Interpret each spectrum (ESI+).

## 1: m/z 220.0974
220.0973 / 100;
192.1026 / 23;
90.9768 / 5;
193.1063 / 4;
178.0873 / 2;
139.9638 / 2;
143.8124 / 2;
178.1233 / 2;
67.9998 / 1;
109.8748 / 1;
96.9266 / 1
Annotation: Ion formula C12H14NO3+; adduct and structure open. Another ion of the same compound would help confirm this. Confidence 0.94. RT = 0.5 min.
Peaks:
  220.0973 C12H14NO3+ (precursor)
  192.1026 C11H14NO2+ (loss of CO)
  178.0873 C10H12NO2+ (loss of C2H2O)

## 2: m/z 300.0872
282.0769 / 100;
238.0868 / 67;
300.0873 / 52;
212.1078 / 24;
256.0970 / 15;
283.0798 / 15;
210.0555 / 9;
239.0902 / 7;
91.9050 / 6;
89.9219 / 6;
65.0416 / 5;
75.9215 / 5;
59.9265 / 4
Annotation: Ion C16H14NO5+, likely [M+H]+ of C16H13NO5; structure open. Confidence 0.91. RT = 0.9 min.
Peaks:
  300.0873 C16H14NO5+ (precursor)
  282.0769 C16H12NO4+ (loss of H2O)
  256.0970 C15H14NO3+ (loss of CO2)
  238.0868 C15H12NO2+ (loss of CH2O3)
  212.1078 C14H14NO+ (loss of C2O4)
  210.0555 C13H8NO2+ (loss of C3H6O3)

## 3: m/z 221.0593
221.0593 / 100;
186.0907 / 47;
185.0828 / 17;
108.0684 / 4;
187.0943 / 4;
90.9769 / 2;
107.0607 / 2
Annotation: Ion C10H10ClN4+, likely [M+H]+ of C10H9ClN4; structure open. Confidence 0.92. RT = 0.9 min.
Ranked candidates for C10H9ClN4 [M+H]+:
  4-N-(5-chloropyrimidin-2-yl)benzene-1,4-diamine, Nc1ccc(Nc2ncc(Cl)cn2)cc1 27%
  Nc1ccc(Nc2nccc(Cl)n2)cc1 (in silico) 12%
  4-N-(6-chloropyridazin-3-yl)benzene-1,4-diamine, Nc1ccc(Nc2ccc(Cl)nn2)cc1 3%
  something else 58%
Peaks:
  221.0593 C10H10ClN4+ (precursor)
  186.0907 C10H10N4+•
  185.0828 C10H9N4+ (loss of HCl)

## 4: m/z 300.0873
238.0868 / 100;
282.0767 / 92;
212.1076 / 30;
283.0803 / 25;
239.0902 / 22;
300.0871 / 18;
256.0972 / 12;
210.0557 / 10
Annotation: Ion C16H14NO5+, likely [M+H]+ of C16H13NO5; structure open. Confidence 0.91. RT = 1.4 min.
Peaks:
  300.0871 C16H14NO5+ (precursor)
  282.0767 C16H12NO4+ (loss of H2O)
  256.0972 C15H14NO3+ (loss of CO2)
  238.0868 C15H12NO2+ (loss of CH2O3)
  212.1076 C14H14NO+ (loss of C2O4)
  210.0557 C13H8NO2+ (loss of C3H6O3)

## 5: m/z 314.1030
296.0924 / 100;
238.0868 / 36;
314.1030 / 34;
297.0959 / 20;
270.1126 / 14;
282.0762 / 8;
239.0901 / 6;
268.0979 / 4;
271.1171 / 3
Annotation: Ion C17H16NO5+, likely [M+H]+ of C17H15NO5; structure open. Confidence 0.92. RT = 1.9 min.
Peaks:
  314.1030 C17H16NO5+ (precursor)
  296.0924 C17H14NO4+ (loss of H2O)
  282.0762 C16H12NO4+ (loss of CH4O)
  270.1126 C16H16NO3+ (loss of CO2)
  238.0868 C15H12NO2+ (loss of C2H4O3)

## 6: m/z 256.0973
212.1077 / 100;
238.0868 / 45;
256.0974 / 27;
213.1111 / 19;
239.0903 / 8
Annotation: Ion C15H14NO3+, likely [M+H]+ of C15H13NO3; structure open. Confidence 0.96. RT = 2.1 min.
Peaks:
  256.0974 C15H14NO3+ (precursor)
  238.0868 C15H12NO2+ (loss of H2O)
  212.1077 C14H14NO+ (loss of CO2)

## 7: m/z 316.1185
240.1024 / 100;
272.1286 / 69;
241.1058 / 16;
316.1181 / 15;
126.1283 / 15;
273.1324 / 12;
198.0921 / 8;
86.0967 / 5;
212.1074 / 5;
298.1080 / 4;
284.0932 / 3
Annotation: Tentative composition C17H18NO5+. Confidence 0.52. RT = 2.3 min.
Peaks:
  316.1181 C17H18NO5+ (precursor)
  298.1080 C17H16NO4+ (loss of H2O)
  272.1286 C16H18NO3+ (loss of CO2)
  240.1024 C15H14NO2+ (loss of C2H4O3)
  212.1074 C14H14NO+
  198.0921 C13H12NO+
  86.0967 C5H12N+

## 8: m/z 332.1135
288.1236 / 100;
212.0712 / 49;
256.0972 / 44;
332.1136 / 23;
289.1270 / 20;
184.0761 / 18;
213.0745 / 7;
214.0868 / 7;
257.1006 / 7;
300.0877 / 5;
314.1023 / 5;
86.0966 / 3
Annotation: Ion C17H18NO6+, likely [M+H]+ of C17H17NO6; structure open. Confidence 0.72. RT = 2.3 min.
Ranked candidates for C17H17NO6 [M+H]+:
  COC(=O)Oc1c(C)nc(C)c(OC(=O)OC)c1-c1ccccc1 15%
  something else 85%
Peaks:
  332.1136 C17H18NO6+ (precursor)
  314.1023 C17H16NO5+ (loss of H2O)
  300.0877 C16H14NO5+ (loss of CH4O)
  288.1236 C16H18NO4+ (loss of CO2)
  256.0972 C15H14NO3+ (loss of C2H4O3)
  214.0868 C13H12NO2+
  212.0712 C13H10NO2+
  184.0761 C12H10NO+

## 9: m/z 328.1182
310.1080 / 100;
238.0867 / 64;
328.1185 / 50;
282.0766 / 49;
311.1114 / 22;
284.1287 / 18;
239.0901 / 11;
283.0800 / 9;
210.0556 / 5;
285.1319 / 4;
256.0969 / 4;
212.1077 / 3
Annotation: Ion C18H18NO5+, likely [M+H]+ of C18H17NO5; structure open. Confidence 0.98. RT = 2.4 min.
Peaks:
  328.1185 C18H18NO5+ (precursor)
  310.1080 C18H16NO4+ (loss of H2O)
  284.1287 C17H18NO3+ (loss of CO2)
  282.0766 C16H12NO4+ (loss of C2H6O)
  256.0969 C15H14NO3+ (loss of C3H4O2)
  238.0867 C15H12NO2+ (loss of C3H6O3)
  210.0556 C13H8NO2+

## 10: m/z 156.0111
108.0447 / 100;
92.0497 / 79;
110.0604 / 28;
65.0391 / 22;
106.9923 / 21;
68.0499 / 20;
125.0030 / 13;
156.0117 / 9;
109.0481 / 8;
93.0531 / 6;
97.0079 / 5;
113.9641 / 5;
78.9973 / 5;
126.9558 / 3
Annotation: Sulfanilic acid, Nc1ccc(S(=O)(=O)O)cc1; C6H7NO3S, [M+H-H2O]+. No standard was run. Confidence 0.96. RT = 2.5 min.
Ranked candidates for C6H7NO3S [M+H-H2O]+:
  Sulfanilic acid, Nc1ccc(S(=O)(=O)O)cc1 96%
  something else 4%
Peaks:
  156.0117 C6H6NO2S+ (precursor)
  113.9641 C3NO2S+ (loss of C3H6)
  108.0447 C6H6NO+ (loss of OS)
  92.0497 C6H6N+ (loss of O2S)
  68.0499 C4H6N+ (loss of C2O2S)
  65.0391 C5H5+ (loss of CHNO2S)

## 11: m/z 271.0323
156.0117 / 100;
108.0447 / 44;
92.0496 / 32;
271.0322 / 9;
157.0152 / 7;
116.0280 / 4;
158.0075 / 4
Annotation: Level 2: sulfamethizole | C9H10N4O2S2 | [M+H]+ | N(c1nnc(C)s1)S(=O)(=O)c1ccc(N)cc1. RT = 2.5 min.
Peaks:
  271.0322 C9H11N4O2S2+ (precursor)
  156.0117 C6H6NO2S+
  116.0280 C3H6N3S+
  108.0447 C6H6NO+
  92.0496 C6H6N+

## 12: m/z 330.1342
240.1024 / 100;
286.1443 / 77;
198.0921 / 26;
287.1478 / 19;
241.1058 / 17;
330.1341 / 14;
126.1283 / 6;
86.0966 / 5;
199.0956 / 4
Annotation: Ion C18H20NO5+, likely [M+H]+ of C18H19NO5; structure open. Confidence 0.73. RT = 2.5 min.
Peaks:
  330.1341 C18H20NO5+ (precursor)
  286.1443 C17H20NO3+ (loss of CO2)
  240.1024 C15H14NO2+ (loss of C3H6O3)
  198.0921 C13H12NO+
  86.0966 C5H12N+

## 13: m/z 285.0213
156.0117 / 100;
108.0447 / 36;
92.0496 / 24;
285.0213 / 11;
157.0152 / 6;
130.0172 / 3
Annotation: Neutral formula C10H9ClN4O2S ([M+H]+); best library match Sulfachloropyridazine, SMILES Nc1ccc(S(=O)(=O)Nc2ccc(Cl)nn2)cc1. The spectrum does not separate it from Sulfaclozine (Nc1ccc(S(=O)(=O)Nc2cncc(Cl)n2)cc1). Compound class: Benzenoids > Benzene and substituted derivatives. RT = 2.8 min.
Peaks:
  285.0213 C10H10ClN4O2S+ (precursor)
  156.0117 C6H6NO2S+
  130.0172 C4H5ClN3+
  108.0447 C6H6NO+
  92.0496 C6H6N+

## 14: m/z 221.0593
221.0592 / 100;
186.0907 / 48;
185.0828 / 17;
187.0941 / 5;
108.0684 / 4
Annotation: Ion C10H10ClN4+, likely [M+H]+ of C10H9ClN4; structure open. Confidence 0.98. RT = 2.8 min.
Ranked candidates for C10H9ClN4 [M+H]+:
  4-N-(6-chloropyridazin-3-yl)benzene-1,4-diamine, Nc1ccc(Nc2ccc(Cl)nn2)cc1 17%
  4-N-(5-chloropyrimidin-2-yl)benzene-1,4-diamine, Nc1ccc(Nc2ncc(Cl)cn2)cc1 4%
  Nc1ccc(Nc2nccc(Cl)n2)cc1 (in silico) 3%
  something else 76%
Peaks:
  221.0592 C10H10ClN4+ (precursor)
  186.0907 C10H10N4+•
  185.0828 C10H9N4+ (loss of HCl)

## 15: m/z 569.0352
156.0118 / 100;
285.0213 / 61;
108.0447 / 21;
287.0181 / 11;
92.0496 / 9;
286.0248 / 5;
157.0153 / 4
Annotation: Ion formula C20H19Cl2N8O4S2+; adduct and structure open. Likely class: Benzene and substituted derivatives. Confidence 1.00. RT = 2.8 min.
Peaks:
  108.0447 C6H6NO+
  92.0496 C6H6N+

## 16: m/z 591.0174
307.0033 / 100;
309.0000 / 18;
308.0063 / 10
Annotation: Ion formula C20H18Cl2N8NaO4S2+; adduct and structure open. Likely class: Benzene and substituted derivatives. Confidence 0.97. RT = 2.8 min

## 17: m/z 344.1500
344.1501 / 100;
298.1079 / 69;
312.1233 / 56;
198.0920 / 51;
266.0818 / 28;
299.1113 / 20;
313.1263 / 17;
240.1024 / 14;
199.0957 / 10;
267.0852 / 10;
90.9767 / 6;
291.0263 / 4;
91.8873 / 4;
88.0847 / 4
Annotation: Ion C19H22NO5+, likely [M+H]+ of C19H21NO5; structure open. Confidence 0.90. RT = 2.9 min.
Peaks:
  344.1501 C19H22NO5+ (precursor)
  312.1233 C18H18NO4+ (loss of CH4O)
  298.1079 C17H16NO4+ (loss of C2H6O)
  266.0818 C16H12NO3+ (loss of C3H10O2)
  240.1024 C15H14NO2+
  198.0920 C13H12NO+

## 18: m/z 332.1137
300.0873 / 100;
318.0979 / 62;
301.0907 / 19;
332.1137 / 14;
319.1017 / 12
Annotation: Ion C17H18NO6+, likely [M+H]+ of C17H17NO6; structure open. Confidence 0.95. RT = 3.0 min.
Peaks:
  332.1137 C17H18NO6+ (precursor)
  318.0979 C16H16NO6+ (loss of CH2)
  300.0873 C16H14NO5+ (loss of CH4O)

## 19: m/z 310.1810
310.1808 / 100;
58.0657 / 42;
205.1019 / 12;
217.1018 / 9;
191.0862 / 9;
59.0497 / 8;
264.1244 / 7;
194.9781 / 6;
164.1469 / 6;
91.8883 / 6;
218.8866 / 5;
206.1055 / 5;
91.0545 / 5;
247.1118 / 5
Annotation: Ion formula C20H24NO2+; adduct and structure open. Confidence 0.97. RT = 3.1 min.
Peaks:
  310.1808 C20H24NO2+ (precursor)
  247.1118 C18H15O+ (loss of C2H9NO)
  217.1018 C17H13+ (loss of C3H11NO2)
  205.1019 C16H13+
  191.0862 C15H11+
  91.0545 C7H7+
  59.0497 C3H7O+
  58.0657 C3H8N+

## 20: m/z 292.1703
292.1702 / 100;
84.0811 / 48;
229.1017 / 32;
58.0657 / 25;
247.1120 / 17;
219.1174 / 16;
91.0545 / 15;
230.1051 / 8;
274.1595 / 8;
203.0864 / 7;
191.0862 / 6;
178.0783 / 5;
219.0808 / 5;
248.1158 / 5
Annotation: Ion C20H22NO+, likely [M+H]+ of C20H21NO; structure open. Confidence 0.89. RT = 3.4 min.
Ranked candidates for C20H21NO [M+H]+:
  CN(C)CCC=C1c2ccccc2C2OC2c2ccccc21 24%
  CN(C)CCC=C1c2ccccc2CC(=O)c2ccccc21 (in silico) 14%
  something else 62%
Peaks:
  292.1702 C20H22NO+ (precursor)
  274.1595 C20H20N+ (loss of H2O)
  247.1120 C18H15O+ (loss of C2H7N)
  229.1017 C18H13+ (loss of C2H9NO)
  219.1174 C17H15+ (loss of C3H7NO)
  219.0808 C16H11O+ (loss of C4H11N)
  203.0864 C16H11+ (loss of C4H11NO)
  191.0862 C15H11+
  178.0783 C14H10+•
  91.0545 C7H7+
  84.0811 C5H10N+
  58.0657 C3H8N+

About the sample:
Acquired on: Q Exactive
Sample metadata: run type: pooled QC; method: Q Exactive, C18 reverse phase, positive mode
Title: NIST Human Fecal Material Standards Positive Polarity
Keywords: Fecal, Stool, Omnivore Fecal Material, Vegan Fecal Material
